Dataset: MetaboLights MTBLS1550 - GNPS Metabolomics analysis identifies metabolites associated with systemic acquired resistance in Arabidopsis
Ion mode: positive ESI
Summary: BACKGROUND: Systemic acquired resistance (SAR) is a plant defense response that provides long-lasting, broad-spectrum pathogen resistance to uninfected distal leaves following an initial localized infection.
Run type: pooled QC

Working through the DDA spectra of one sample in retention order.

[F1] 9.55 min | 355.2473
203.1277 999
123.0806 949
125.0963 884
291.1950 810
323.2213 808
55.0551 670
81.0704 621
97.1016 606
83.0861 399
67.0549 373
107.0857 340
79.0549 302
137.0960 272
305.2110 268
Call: Likely formula C20H34O5 ([M+H]+, ion C20H35O5+). Estimated probability 0.90.
Fragment ions: 55.0551 C4H7+ | 67.0549 C5H7+ | 79.0549 C6H7+ | 81.0704 C6H9+ | 83.0861 C6H11+ | 97.1016 C7H13+ | 107.0857 C8H11+ | 123.0806 C8H11O+ | 125.0963 C8H13O+ | 137.0960 C9H13O+ | 203.1277 C10H19O4+ | 291.1950 C18H27O3+ | 305.2110 C19H29O3+ | 323.2213 C19H31O4+

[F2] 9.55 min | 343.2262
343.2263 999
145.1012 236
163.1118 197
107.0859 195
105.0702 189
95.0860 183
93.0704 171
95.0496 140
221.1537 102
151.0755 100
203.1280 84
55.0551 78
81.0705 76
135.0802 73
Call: The ion is C22H31O3+. Estimated probability 1.00.
Fragment ions: 55.0551 C4H7+ | 81.0705 C6H9+ | 93.0704 C7H9+ | 95.0496 C6H7O+ | 95.0860 C7H11+ | 105.0702 C8H9+ | 107.0859 C8H11+ | 135.0802 C9H11O+ | 145.1012 C11H13+ | 151.0755 C9H11O2+ | 163.1118 C11H15O+ | 221.1537 C14H21O2+ | 343.2263 precursor

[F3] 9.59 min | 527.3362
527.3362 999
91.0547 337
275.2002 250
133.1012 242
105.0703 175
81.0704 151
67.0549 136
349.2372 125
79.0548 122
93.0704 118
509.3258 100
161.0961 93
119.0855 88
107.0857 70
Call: Tentative composition C32H47O6+. Estimated probability 0.59.
Fragment ions: 67.0549 C5H7+ | 79.0548 C6H7+ | 81.0704 C6H9+ | 91.0547 C7H7+ | 93.0704 C7H9+ | 105.0703 C8H9+ | 107.0857 C8H11+ | 119.0855 C9H11+ | 133.1012 C10H13+ | 161.0961 C11H13O+ | 275.2002 C18H27O2+ | 349.2372 C21H33O4+ | 509.3258 C32H45O5+ | 527.3362 precursor

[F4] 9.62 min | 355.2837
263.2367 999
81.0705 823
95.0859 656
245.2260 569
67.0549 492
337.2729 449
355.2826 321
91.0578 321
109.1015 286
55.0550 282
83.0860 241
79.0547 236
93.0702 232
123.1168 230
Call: C21H38O4, [M+H]+: MG 18:2 or an isomer (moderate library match). The chain is known only by its carbons and double bonds. Class: monoacylglycerol.
Fragment ions: 79.0547 C6H7+ | 81.0705 C6H9+ | 83.0860 C6H11+ | 93.0702 C7H9+ | 95.0859 C7H11+ | 109.1015 C8H13+ | 123.1168 C9H15+ | 245.2260 C18H29+ | 263.2367 C18H31O+ | 355.2826 precursor

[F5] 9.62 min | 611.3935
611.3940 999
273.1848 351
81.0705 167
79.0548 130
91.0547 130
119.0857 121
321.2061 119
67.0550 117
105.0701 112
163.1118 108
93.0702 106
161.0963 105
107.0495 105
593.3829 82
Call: Tentative composition C37H55O7+. Estimated probability 0.54.
Fragment ions: 67.0550 C5H7+ | 79.0548 C6H7+ | 81.0705 C6H9+ | 91.0547 C7H7+ | 93.0702 C7H9+ | 105.0701 C8H9+ | 107.0495 C7H7O+ | 119.0857 C9H11+ | 161.0963 C11H13O+ | 163.1118 C11H15O+ | 273.1848 C18H25O2+ | 321.2061 C19H29O4+ | 593.3829 C37H53O6+ | 611.3940 precursor

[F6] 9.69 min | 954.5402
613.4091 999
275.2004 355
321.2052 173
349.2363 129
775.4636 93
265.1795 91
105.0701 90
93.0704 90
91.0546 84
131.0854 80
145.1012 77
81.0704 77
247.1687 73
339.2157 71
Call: Likely formula C49H76O17 ([M+NH4]+, ion C49H80NO17+). Estimated probability 0.92.
Possible structures for C49H76O17 [M+NH4]+ (probability): arabidopside C, CCC=CCC1C(=O)C=CC1CCCCCCCC(=O)OCC(COC1OC(COC2OC(CO)C(O)C(O)C2O)C(O)C(O)C1O)OC(=O)CCCCCC1C=CC(=O)C1CC=CCC: 0.44 | CCC=CCC1C(=O)C=CC1CCCCCCCC(=O)OC(COC(=O)CCCCCC1C=CC(=O)C1CC=CCC)COC1OC(COC2OC(CO)C(O)C(O)C2O)C(O)C(O)C1O: 0.15 | other: 0.41
Fragment ions: 81.0704 C6H9+ | 91.0546 C7H7+ | 93.0704 C7H9+ | 105.0701 C8H9+ | 131.0854 C10H11+ | 145.1012 C11H13+ | 247.1687 C16H23O2+ | 265.1795 C16H25O3+ | 275.2004 C18H27O2+ | 613.4091 C37H57O7+ | 775.4636 C43H67O12+

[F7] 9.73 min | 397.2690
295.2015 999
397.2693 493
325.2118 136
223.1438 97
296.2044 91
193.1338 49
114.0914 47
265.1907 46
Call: Likely formula C21H36N2O5 ([M+H]+, ion C21H37N2O5+). Estimated probability 0.76.
Fragment ions: 114.0914 C6H12NO+ | 193.1338 C11H17N2O+ | 223.1438 C12H19N2O2+ | 265.1907 C15H25N2O2+ | 295.2015 C16H27N2O3+ | 325.2118 C17H29N2O4+ | 397.2693 precursor

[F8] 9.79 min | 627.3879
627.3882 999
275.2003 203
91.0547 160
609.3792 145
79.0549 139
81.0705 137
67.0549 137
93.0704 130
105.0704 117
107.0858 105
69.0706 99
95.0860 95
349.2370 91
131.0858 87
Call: The ion is C37H55O8+. Another ion of the same compound would help confirm this. Estimated probability 0.92.
Fragment ions: 67.0549 C5H7+ | 69.0706 C5H9+ | 79.0549 C6H7+ | 81.0705 C6H9+ | 91.0547 C7H7+ | 93.0704 C7H9+ | 95.0860 C7H11+ | 105.0704 C8H9+ | 107.0858 C8H11+ | 131.0858 C10H11+ | 275.2003 C18H27O2+ | 349.2370 C21H33O4+ | 609.3792 C37H53O7+ | 627.3882 precursor

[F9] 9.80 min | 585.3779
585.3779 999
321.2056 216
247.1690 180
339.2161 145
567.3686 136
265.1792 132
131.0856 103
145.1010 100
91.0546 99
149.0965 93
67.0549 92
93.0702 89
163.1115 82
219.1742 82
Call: The ion is C35H53O7+. Estimated probability 0.93.
Fragment ions: 67.0549 C5H7+ | 91.0546 C7H7+ | 93.0702 C7H9+ | 131.0856 C10H11+ | 145.1010 C11H13+ | 149.0965 C10H13O+ | 163.1115 C11H15O+ | 219.1742 C15H23O+ | 247.1690 C16H23O2+ | 321.2056 C19H29O4+ | 339.2161 C19H31O5+ | 567.3686 C35H51O6+ | 585.3779 precursor

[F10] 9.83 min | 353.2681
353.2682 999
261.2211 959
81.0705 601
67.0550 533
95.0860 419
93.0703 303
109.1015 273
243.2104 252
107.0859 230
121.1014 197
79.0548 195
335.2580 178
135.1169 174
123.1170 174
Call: The ion is C21H37O4+. Likely class: Fatty Acyls. Estimated probability 1.00.
Fragment ions: 67.0550 C5H7+ | 79.0548 C6H7+ | 81.0705 C6H9+ | 93.0703 C7H9+ | 95.0860 C7H11+ | 107.0859 C8H11+ | 109.1015 C8H13+ | 121.1014 C9H13+ | 123.1170 C9H15+ | 135.1169 C10H15+ | 243.2104 C18H27+ | 261.2211 C18H29O+ | 335.2580 C21H35O3+ | 353.2682 precursor

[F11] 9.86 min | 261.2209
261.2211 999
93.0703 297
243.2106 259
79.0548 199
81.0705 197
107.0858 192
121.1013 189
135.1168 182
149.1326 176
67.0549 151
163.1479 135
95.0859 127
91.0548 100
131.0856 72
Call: The ion is C18H29O+. Estimated probability 1.00. Possibly an in-source product of F10.
Fragment ions: 67.0549 C5H7+ | 79.0548 C6H7+ | 81.0705 C6H9+ | 91.0548 C7H7+ | 93.0703 C7H9+ | 95.0859 C7H11+ | 107.0858 C8H11+ | 121.1013 C9H13+ | 131.0856 C10H11+ | 135.1168 C10H15+ | 149.1326 C11H17+ | 163.1479 C12H19+ | 243.2106 C18H27+ | 261.2211 precursor

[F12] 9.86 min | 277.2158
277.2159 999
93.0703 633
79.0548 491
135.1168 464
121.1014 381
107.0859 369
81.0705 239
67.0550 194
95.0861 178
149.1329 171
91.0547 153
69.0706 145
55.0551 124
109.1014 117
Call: The ion is C18H29O2+. Estimated probability 1.00.
Fragment ions: 55.0551 C4H7+ | 67.0550 C5H7+ | 69.0706 C5H9+ | 79.0548 C6H7+ | 81.0705 C6H9+ | 91.0547 C7H7+ | 93.0703 C7H9+ | 95.0861 C7H11+ | 107.0859 C8H11+ | 109.1014 C8H13+ | 121.1014 C9H13+ | 135.1168 C10H15+ | 149.1329 C11H17+ | 277.2159 precursor
